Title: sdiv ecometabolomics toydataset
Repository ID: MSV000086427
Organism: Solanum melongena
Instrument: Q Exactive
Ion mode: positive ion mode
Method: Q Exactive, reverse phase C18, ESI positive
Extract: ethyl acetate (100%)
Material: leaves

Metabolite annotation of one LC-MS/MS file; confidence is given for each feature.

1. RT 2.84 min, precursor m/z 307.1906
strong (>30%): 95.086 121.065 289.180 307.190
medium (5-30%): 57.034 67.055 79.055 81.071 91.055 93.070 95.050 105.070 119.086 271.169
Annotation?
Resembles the [M+H-2H2O]+ spectrum of FA 18:2;O3 (m/z 293.2111); the precursor differs by +O -H2. That gives C18H27O4+. Probably CH2 oxidized to a carbonyl; the site is not known. The link is tentative.
Fragment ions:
  67.055 = C5H7+
  79.055 = C6H7+
  81.071 = C6H9+
  91.055 = C7H7+
  93.070 = C7H9+
  95.050 = C6H7O+
  95.086 = C7H11+
  105.070 = C8H9+
  119.086 = C9H11+
  121.065 = C8H9O+
  289.180 = C18H25O3+ loss of H2O
  307.190 = C18H27O4+ precursor

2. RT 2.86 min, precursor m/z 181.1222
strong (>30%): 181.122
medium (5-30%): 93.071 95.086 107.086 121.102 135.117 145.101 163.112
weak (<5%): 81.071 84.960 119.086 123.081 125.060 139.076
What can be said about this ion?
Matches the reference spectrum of Dihydroactinidiolide. Formula C11H16O2, ion [M+H]+, structure CC1(C)CCCC2(C)OC(=O)C=C12.
Fragment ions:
  81.071 = C6H9+
  93.071 = C7H9+ loss of C4H8O2
  95.086 = C7H11+ loss of C4H6O2
  107.086 = C8H11+ loss of C3H6O2
  119.086 = C9H11+ loss of C2H6O2
  121.102 = C9H13+ loss of C2H4O2
  123.081 = C8H11O+ loss of C3H6O
  125.060 = C7H9O2+ loss of C4H8
  135.117 = C10H15+ loss of CH2O2
  139.076 = C8H11O2+ loss of C3H6
  145.101 = C11H13+ loss of 2 H2O
  163.112 = C11H15O+ loss of H2O
  181.122 = C11H17O2+ precursor

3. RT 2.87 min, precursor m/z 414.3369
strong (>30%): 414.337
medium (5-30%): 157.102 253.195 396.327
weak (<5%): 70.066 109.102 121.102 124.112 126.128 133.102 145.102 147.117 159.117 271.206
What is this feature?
Level 2: Solasodine | C27H43NO2 | [M+H]+ | CC1CCC2(NC1)OC1CC3C4CC=C5CC(O)CCC5(C)C4CCC3(C)C1C2C.
Fragment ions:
  70.066 = C4H8N+
  109.102 = C8H13+
  121.102 = C9H13+
  124.112 = C8H14N+
  126.128 = C8H16N+
  133.102 = C10H13+
  145.102 = C11H13+
  147.117 = C11H15+
  157.102 = C12H13+
  159.117 = C12H15+
  253.195 = C19H25+
  271.206 = C19H27O+
  396.327 = C27H42NO+ loss of H2O
  414.337 = C27H44NO2+ precursor

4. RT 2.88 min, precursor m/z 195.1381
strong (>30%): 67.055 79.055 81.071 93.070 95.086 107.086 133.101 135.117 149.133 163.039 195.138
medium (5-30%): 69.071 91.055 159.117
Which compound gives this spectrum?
Composition C12H19O2+; not identified further. Estimated probability 1.00.
Fragment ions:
  67.055 = C5H7+
  69.071 = C5H9+
  79.055 = C6H7+
  81.071 = C6H9+
  91.055 = C7H7+
  93.070 = C7H9+
  95.086 = C7H11+
  107.086 = C8H11+ loss of C4H8O2
  133.101 = C10H13+ loss of C2H6O2
  135.117 = C10H15+ loss of C2H4O2
  149.133 = C11H17+ loss of CH2O2
  159.117 = C12H15+ loss of 2 H2O
  195.138 = C12H19O2+ precursor

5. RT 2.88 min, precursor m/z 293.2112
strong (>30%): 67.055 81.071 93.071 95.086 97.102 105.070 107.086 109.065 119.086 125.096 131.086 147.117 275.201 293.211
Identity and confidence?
Composition C18H29O3+; not identified further. Estimated probability 1.00.
Fragment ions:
  67.055 = C5H7+
  81.071 = C6H9+
  93.071 = C7H9+
  95.086 = C7H11+
  97.102 = C7H13+
  105.070 = C8H9+
  107.086 = C8H11+
  109.065 = C7H9O+
  119.086 = C9H11+
  125.096 = C8H13O+
  131.086 = C10H11+
  147.117 = C11H15+
  275.201 = C18H27O2+ loss of H2O
  293.211 = C18H29O3+ precursor

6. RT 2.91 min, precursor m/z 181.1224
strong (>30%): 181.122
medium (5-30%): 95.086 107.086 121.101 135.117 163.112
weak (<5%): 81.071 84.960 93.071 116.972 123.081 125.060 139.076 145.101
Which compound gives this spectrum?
[M+H]+ of Dihydroactinidiolide (C11H16O2); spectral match. CC1(C)CCCC2(C)OC(=O)C=C12.
Fragment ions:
  81.071 = C6H9+
  93.071 = C7H9+ loss of C4H8O2
  95.086 = C7H11+ loss of C4H6O2
  107.086 = C8H11+ loss of C3H6O2
  121.101 = C9H13+ loss of C2H4O2
  123.081 = C8H11O+ loss of C3H6O
  125.060 = C7H9O2+ loss of C4H8
  135.117 = C10H15+ loss of CH2O2
  139.076 = C8H11O2+ loss of C3H6
  145.101 = C11H13+ loss of 2 H2O
  163.112 = C11H15O+ loss of H2O
  181.122 = C11H17O2+ precursor

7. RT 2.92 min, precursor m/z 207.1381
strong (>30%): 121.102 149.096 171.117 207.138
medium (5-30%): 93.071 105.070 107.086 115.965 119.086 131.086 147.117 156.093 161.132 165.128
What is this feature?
Composition C13H19O2+; not identified further. Estimated probability 1.00.
Fragment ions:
  93.071 = C7H9+
  105.070 = C8H9+
  107.086 = C8H11+
  119.086 = C9H11+ loss of C4H8O2
  121.102 = C9H13+ loss of C4H6O2
  131.086 = C10H11+ loss of C3H8O2
  147.117 = C11H15+ loss of C2H4O2
  149.096 = C10H13O+ loss of C3H6O
  161.132 = C12H17+ loss of CH2O2
  165.128 = C11H17O+ loss of C2H2O
  171.117 = C13H15+ loss of 2 H2O
  207.138 = C13H19O2+ precursor

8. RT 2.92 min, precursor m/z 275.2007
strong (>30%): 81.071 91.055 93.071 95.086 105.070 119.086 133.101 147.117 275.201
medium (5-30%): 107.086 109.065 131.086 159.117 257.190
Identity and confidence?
Composition C18H27O2+; not identified further. Estimated probability 1.00.
Fragment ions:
  81.071 = C6H9+
  91.055 = C7H7+
  93.071 = C7H9+
  95.086 = C7H11+
  105.070 = C8H9+
  107.086 = C8H11+
  109.065 = C7H9O+
  119.086 = C9H11+
  131.086 = C10H11+
  133.101 = C10H13+
  147.117 = C11H15+
  159.117 = C12H15+
  257.190 = C18H25O+ loss of H2O
  275.201 = C18H27O2+ precursor

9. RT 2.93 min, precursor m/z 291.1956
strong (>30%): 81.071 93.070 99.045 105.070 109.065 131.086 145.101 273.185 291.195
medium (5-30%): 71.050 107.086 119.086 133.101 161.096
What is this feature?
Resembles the [M+H-2H2O]+ spectrum of Dihydroartemisinin (CC1CCC2C(C)C(O)OC3OC4(C)CCC1C32OO4, m/z 249.1485); the precursor differs by +C3H6. Ion formula C18H27O3+. The link is tentative.
Fragment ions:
  71.050 = C4H7O+
  81.071 = C6H9+
  93.070 = C7H9+
  105.070 = C8H9+
  107.086 = C8H11+
  109.065 = C7H9O+
  119.086 = C9H11+
  131.086 = C10H11+
  133.101 = C10H13+
  145.101 = C11H13+
  161.096 = C11H13O+
  273.185 = C18H25O2+ loss of H2O
  291.195 = C18H27O3+ precursor

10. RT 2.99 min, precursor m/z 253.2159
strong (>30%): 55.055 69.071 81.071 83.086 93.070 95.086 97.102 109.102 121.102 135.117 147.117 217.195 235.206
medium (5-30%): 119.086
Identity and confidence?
Composition C16H29O2+; not identified further. Estimated probability 1.00.
Fragment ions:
  55.055 = C4H7+
  69.071 = C5H9+
  81.071 = C6H9+
  83.086 = C6H11+
  93.070 = C7H9+
  95.086 = C7H11+
  97.102 = C7H13+
  109.102 = C8H13+
  119.086 = C9H11+
  121.102 = C9H13+
  135.117 = C10H15+
  235.206 = C16H27O+ loss of H2O

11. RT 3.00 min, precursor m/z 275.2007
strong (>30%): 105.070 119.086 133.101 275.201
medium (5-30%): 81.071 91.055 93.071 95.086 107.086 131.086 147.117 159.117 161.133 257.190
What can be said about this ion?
Composition C18H27O2+; not identified further. Estimated probability 1.00.
Fragment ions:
  81.071 = C6H9+
  91.055 = C7H7+
  93.071 = C7H9+
  95.086 = C7H11+
  105.070 = C8H9+
  107.086 = C8H11+
  119.086 = C9H11+
  131.086 = C10H11+
  133.101 = C10H13+
  147.117 = C11H15+
  159.117 = C12H15+
  161.133 = C12H17+
  275.201 = C18H27O2+ precursor

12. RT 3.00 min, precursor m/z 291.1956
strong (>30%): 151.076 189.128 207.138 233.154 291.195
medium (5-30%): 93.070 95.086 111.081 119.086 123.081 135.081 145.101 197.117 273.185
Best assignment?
Composition C18H27O3+; not identified further. Estimated probability 0.99.
Fragment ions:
  93.070 = C7H9+
  95.086 = C7H11+
  111.081 = C7H11O+
  119.086 = C9H11+
  123.081 = C8H11O+
  135.081 = C9H11O+
  145.101 = C11H13+
  151.076 = C9H11O2+
  189.128 = C13H17O+
  197.117 = C11H17O3+ loss of C7H10
  207.138 = C13H19O2+ loss of C5H8O
  233.154 = C15H21O2+ loss of C3H6O
  291.195 = C18H27O3+ precursor

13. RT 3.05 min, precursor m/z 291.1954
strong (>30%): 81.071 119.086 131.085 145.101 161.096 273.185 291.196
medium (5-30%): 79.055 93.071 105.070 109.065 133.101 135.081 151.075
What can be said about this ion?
Composition C18H27O3+; not identified further. Estimated probability 1.00.
Fragment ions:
  79.055 = C6H7+
  81.071 = C6H9+
  93.071 = C7H9+
  105.070 = C8H9+
  109.065 = C7H9O+
  119.086 = C9H11+
  131.085 = C10H11+
  133.101 = C10H13+
  135.081 = C9H11O+
  145.101 = C11H13+
  151.075 = C9H11O2+
  161.096 = C11H13O+
  273.185 = C18H25O2+ loss of H2O
  291.196 = C18H27O3+ precursor

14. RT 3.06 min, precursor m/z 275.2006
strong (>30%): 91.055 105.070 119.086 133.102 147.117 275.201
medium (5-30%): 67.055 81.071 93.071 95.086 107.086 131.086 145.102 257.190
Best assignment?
Composition C18H27O2+; not identified further. Class: Fatty Acyls. Estimated probability 1.00.
Fragment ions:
  67.055 = C5H7+
  81.071 = C6H9+
  91.055 = C7H7+
  93.071 = C7H9+
  95.086 = C7H11+
  105.070 = C8H9+
  107.086 = C8H11+
  119.086 = C9H11+
  131.086 = C10H11+
  133.102 = C10H13+
  145.102 = C11H13+
  147.117 = C11H15+
  257.190 = C18H25O+ loss of H2O
  275.201 = C18H27O2+ precursor

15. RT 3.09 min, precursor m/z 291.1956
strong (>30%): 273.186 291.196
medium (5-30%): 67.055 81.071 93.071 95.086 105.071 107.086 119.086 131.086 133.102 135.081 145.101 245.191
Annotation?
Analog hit: Prostaglandin A1 | CCCCCC(O)C=CC1C=CC(=O)C1CCCCCCC(=O)O | [M+H-H2O]+ | delta -28.0313 | -C2H4. That gives C18H27O3+. The link is tentative.
Fragment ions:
  67.055 = C5H7+
  81.071 = C6H9+
  93.071 = C7H9+
  95.086 = C7H11+
  105.071 = C8H9+
  107.086 = C8H11+
  119.086 = C9H11+
  131.086 = C10H11+
  133.102 = C10H13+
  135.081 = C9H11O+
  145.101 = C11H13+
  245.191 = C17H25O+ loss of CH2O2
  273.186 = C18H25O2+ loss of H2O
  291.196 = C18H27O3+ precursor

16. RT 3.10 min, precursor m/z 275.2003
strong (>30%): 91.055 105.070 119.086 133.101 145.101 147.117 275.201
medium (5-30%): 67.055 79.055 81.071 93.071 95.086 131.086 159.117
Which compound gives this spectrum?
Composition C18H27O2+; not identified further. Estimated probability 1.00.
Fragment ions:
  67.055 = C5H7+
  79.055 = C6H7+
  81.071 = C6H9+
  91.055 = C7H7+
  93.071 = C7H9+
  95.086 = C7H11+
  105.070 = C8H9+
  119.086 = C9H11+
  131.086 = C10H11+
  133.101 = C10H13+
  145.101 = C11H13+
  147.117 = C11H15+
  159.117 = C12H15+
  275.201 = C18H27O2+ precursor

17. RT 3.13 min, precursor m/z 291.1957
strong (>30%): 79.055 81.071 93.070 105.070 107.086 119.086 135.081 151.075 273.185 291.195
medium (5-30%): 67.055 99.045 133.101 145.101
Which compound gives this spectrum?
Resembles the [M+H-2H2O]+ spectrum of FA 18:2;O3 (m/z 293.2111); the precursor differs by -H2. That gives C18H27O3+. The link is tentative.
Fragment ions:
  67.055 = C5H7+
  79.055 = C6H7+
  81.071 = C6H9+
  93.070 = C7H9+
  105.070 = C8H9+
  107.086 = C8H11+
  119.086 = C9H11+
  133.101 = C10H13+
  135.081 = C9H11O+
  145.101 = C11H13+
  273.185 = C18H25O2+ loss of H2O
  291.195 = C18H27O3+ precursor

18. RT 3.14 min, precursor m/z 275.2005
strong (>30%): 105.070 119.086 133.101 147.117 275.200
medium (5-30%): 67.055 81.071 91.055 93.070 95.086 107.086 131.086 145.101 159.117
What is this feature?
Composition C18H27O2+; not identified further. Class: Fatty Acyls. Estimated probability 1.00.
Fragment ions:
  67.055 = C5H7+
  81.071 = C6H9+
  91.055 = C7H7+
  93.070 = C7H9+
  95.086 = C7H11+
  105.070 = C8H9+
  107.086 = C8H11+
  119.086 = C9H11+
  131.086 = C10H11+
  133.101 = C10H13+
  145.101 = C11H13+
  147.117 = C11H15+
  159.117 = C12H15+
  275.200 = C18H27O2+ precursor

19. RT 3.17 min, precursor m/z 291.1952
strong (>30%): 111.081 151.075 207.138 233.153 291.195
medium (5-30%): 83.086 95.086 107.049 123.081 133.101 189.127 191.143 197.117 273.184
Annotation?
Composition C18H27O3+; not identified further. Estimated probability 0.99.
Fragment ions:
  83.086 = C6H11+
  95.086 = C7H11+
  107.049 = C7H7O+
  111.081 = C7H11O+
  123.081 = C8H11O+
  133.101 = C10H13+
  151.075 = C9H11O2+
  189.127 = C13H17O+
  191.143 = C13H19O+
  197.117 = C11H17O3+ loss of C7H10
  207.138 = C13H19O2+ loss of C5H8O
  291.195 = C18H27O3+ precursor

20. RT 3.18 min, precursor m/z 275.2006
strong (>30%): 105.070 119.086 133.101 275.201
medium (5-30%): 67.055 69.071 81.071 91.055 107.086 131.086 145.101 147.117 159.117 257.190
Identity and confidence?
Composition C18H27O2+; not identified further. Class: Fatty Acyls. Estimated probability 1.00.
Fragment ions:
  67.055 = C5H7+
  69.071 = C5H9+
  81.071 = C6H9+
  91.055 = C7H7+
  105.070 = C8H9+
  107.086 = C8H11+
  119.086 = C9H11+
  131.086 = C10H11+
  133.101 = C10H13+
  145.101 = C11H13+
  147.117 = C11H15+
  159.117 = C12H15+
  257.190 = C18H25O+ loss of H2O
  275.201 = C18H27O2+ precursor

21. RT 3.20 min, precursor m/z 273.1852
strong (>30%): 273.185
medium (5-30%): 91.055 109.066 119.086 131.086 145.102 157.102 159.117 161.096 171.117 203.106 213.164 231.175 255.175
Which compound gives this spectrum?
Composition C18H25O2+; not identified further. Estimated probability 1.00.
Fragment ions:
  91.055 = C7H7+
  109.066 = C7H9O+
  119.086 = C9H11+
  131.086 = C10H11+
  145.102 = C11H13+
  157.102 = C12H13+
  159.117 = C12H15+
  161.096 = C11H13O+
  171.117 = C13H15+
  213.164 = C16H21+ loss of C2H4O2
  231.175 = C16H23O+ loss of C2H2O
  255.175 = C18H23O+ loss of H2O
  273.185 = C18H25O2+ precursor

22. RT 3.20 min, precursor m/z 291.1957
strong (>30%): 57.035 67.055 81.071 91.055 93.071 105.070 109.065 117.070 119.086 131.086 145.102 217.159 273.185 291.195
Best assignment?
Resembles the [M+H-H2O]+ spectrum of FA 18:3;O2 (m/z 293.2111); the precursor differs by -H2. That gives C18H27O3+. Treat the relationship as a lead only.
Fragment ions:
  57.035 = C3H5O+
  67.055 = C5H7+
  81.071 = C6H9+
  91.055 = C7H7+
  93.071 = C7H9+
  105.070 = C8H9+
  109.065 = C7H9O+
  117.070 = C9H9+
  119.086 = C9H11+
  131.086 = C10H11+
  145.102 = C11H13+
  273.185 = C18H25O2+ loss of H2O
  291.195 = C18H27O3+ precursor

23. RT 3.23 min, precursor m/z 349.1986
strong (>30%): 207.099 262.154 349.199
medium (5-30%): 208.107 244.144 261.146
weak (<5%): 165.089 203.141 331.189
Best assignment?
Likely formula C18H30O5 ([M+Na]+, ion C18H30NaO5+). Estimated probability 0.92.
Fragment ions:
  207.099 = C10H16NaO3+
  349.199 = C18H30NaO5+ precursor

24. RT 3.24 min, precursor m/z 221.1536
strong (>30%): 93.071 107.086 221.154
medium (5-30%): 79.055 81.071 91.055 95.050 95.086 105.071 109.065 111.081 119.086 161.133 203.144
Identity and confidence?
Composition C14H21O2+; not identified further. Estimated probability 1.00.
Fragment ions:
  79.055 = C6H7+
  81.071 = C6H9+
  91.055 = C7H7+
  93.071 = C7H9+
  95.050 = C6H7O+
  95.086 = C7H11+
  105.071 = C8H9+
  107.086 = C8H11+
  109.065 = C7H9O+
  111.081 = C7H11O+
  119.086 = C9H11+
  161.133 = C12H17+ loss of C2H4O2
  203.144 = C14H19O+ loss of H2O
  221.154 = C14H21O2+ precursor

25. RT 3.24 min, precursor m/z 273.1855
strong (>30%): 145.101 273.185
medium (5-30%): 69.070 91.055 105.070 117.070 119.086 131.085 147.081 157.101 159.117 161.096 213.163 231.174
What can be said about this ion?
Composition C18H25O2+; not identified further. Estimated probability 0.99.
Fragment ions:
  69.070 = C5H9+
  91.055 = C7H7+
  105.070 = C8H9+
  117.070 = C9H9+
  119.086 = C9H11+
  131.085 = C10H11+
  145.101 = C11H13+
  147.081 = C10H11O+
  157.101 = C12H13+
  159.117 = C12H15+
  161.096 = C11H13O+
  231.174 = C16H23O+ loss of C2H2O
  273.185 = C18H25O2+ precursor

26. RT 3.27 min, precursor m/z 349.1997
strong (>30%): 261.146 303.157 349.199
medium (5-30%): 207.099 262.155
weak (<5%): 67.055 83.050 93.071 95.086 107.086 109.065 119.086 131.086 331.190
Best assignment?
Likely formula C18H30O5 ([M+Na]+, ion C18H30NaO5+). Estimated probability 0.99.
Fragment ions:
  67.055 = C5H7+
  83.050 = C5H7O+
  93.071 = C7H9+
  95.086 = C7H11+
  107.086 = C8H11+
  109.065 = C7H9O+
  119.086 = C9H11+
  131.086 = C10H11+
  207.099 = C10H16NaO3+
  261.146 = C14H22NaO3+ loss of C4H8O2
  303.157 = C16H24NaO4+ loss of C2H6O
  331.190 = C18H28NaO4+ loss of H2O
  349.199 = C18H30NaO5+ precursor

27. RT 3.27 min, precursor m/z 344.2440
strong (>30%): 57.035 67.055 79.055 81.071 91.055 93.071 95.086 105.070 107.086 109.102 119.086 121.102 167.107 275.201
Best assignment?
Likely formula C18H30O5 ([M+NH4]+, ion C18H34NO5+). Estimated probability 0.96.
Fragment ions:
  57.035 = C3H5O+
  67.055 = C5H7+
  79.055 = C6H7+
  81.071 = C6H9+
  91.055 = C7H7+
  93.071 = C7H9+
  95.086 = C7H11+
  105.070 = C8H9+
  107.086 = C8H11+
  109.102 = C8H13+
  119.086 = C9H11+
  121.102 = C9H13+
  167.107 = C10H15O2+

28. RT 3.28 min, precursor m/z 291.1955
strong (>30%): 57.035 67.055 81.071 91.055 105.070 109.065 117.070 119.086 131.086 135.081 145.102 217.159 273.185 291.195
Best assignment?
Composition C18H27O3+; not identified further. Estimated probability 1.00.
Fragment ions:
  57.035 = C3H5O+
  67.055 = C5H7+
  81.071 = C6H9+
  91.055 = C7H7+
  105.070 = C8H9+
  109.065 = C7H9O+
  117.070 = C9H9+
  119.086 = C9H11+
  131.086 = C10H11+
  135.081 = C9H11O+
  145.102 = C11H13+
  217.159 = C15H21O+ loss of C3H6O2
  273.185 = C18H25O2+ loss of H2O
  291.195 = C18H27O3+ precursor

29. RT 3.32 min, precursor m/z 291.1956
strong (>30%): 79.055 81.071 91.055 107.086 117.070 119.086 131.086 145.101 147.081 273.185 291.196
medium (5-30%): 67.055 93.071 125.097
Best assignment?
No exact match. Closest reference: FA 18:4;O ([M+H]+ 293.2111), shifted by -2.0157 (-H2). That gives C18H26O3 ([M+H]+). Most simply two fewer hydrogens (one more ring or double bond), position undetermined. Treat the relationship as a lead only.
Fragment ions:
  67.055 = C5H7+
  79.055 = C6H7+
  81.071 = C6H9+
  91.055 = C7H7+
  93.071 = C7H9+
  107.086 = C8H11+
  117.070 = C9H9+
  119.086 = C9H11+
  125.097 = C8H13O+
  131.086 = C10H11+
  145.101 = C11H13+
  147.081 = C10H11O+
  273.185 = C18H25O2+ loss of H2O
  291.196 = C18H27O3+ precursor

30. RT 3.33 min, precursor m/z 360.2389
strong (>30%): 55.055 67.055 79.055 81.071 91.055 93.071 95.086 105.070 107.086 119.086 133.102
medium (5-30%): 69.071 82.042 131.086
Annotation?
Likely formula C18H30O6 ([M+NH4]+, ion C18H34NO6+). Estimated probability 0.97.
Fragment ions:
  55.055 = C4H7+
  67.055 = C5H7+
  69.071 = C5H9+
  79.055 = C6H7+
  81.071 = C6H9+
  91.055 = C7H7+
  93.071 = C7H9+
  95.086 = C7H11+
  105.070 = C8H9+
  107.086 = C8H11+
  119.086 = C9H11+
  131.086 = C10H11+
  133.102 = C10H13+

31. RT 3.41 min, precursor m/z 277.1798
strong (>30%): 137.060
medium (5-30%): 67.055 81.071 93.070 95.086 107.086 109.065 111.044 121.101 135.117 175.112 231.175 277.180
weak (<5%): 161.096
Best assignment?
Composition C17H25O3+; not identified further. Estimated probability 1.00.
Fragment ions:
  67.055 = C5H7+
  81.071 = C6H9+
  93.070 = C7H9+
  95.086 = C7H11+
  107.086 = C8H11+
  109.065 = C7H9O+
  111.044 = C6H7O2+
  121.101 = C9H13+
  135.117 = C10H15+
  137.060 = C8H9O2+
  161.096 = C11H13O+
  175.112 = C12H15O+
  231.175 = C16H23O+ loss of CH2O2
  277.180 = C17H25O3+ precursor

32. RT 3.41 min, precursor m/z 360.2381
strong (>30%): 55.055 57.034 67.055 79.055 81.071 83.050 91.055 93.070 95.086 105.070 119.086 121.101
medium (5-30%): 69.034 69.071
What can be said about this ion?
Likely formula C18H30O6 ([M+NH4]+, ion C18H34NO6+). Estimated probability 0.97.
Fragment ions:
  55.055 = C4H7+
  57.034 = C3H5O+
  67.055 = C5H7+
  69.034 = C4H5O+
  69.071 = C5H9+
  79.055 = C6H7+
  81.071 = C6H9+
  83.050 = C5H7O+
  91.055 = C7H7+
  93.070 = C7H9+
  95.086 = C7H11+
  105.070 = C8H9+
  119.086 = C9H11+
  121.101 = C9H13+

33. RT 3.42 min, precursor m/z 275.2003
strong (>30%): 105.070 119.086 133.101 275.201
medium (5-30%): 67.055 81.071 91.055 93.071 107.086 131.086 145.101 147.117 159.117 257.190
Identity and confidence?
Composition C18H27O2+; not identified further. Estimated probability 1.00.
Fragment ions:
  67.055 = C5H7+
  81.071 = C6H9+
  91.055 = C7H7+
  93.071 = C7H9+
  105.070 = C8H9+
  107.086 = C8H11+
  119.086 = C9H11+
  131.086 = C10H11+
  133.101 = C10H13+
  145.101 = C11H13+
  147.117 = C11H15+
  159.117 = C12H15+
  257.190 = C18H25O+ loss of H2O
  275.201 = C18H27O2+ precursor
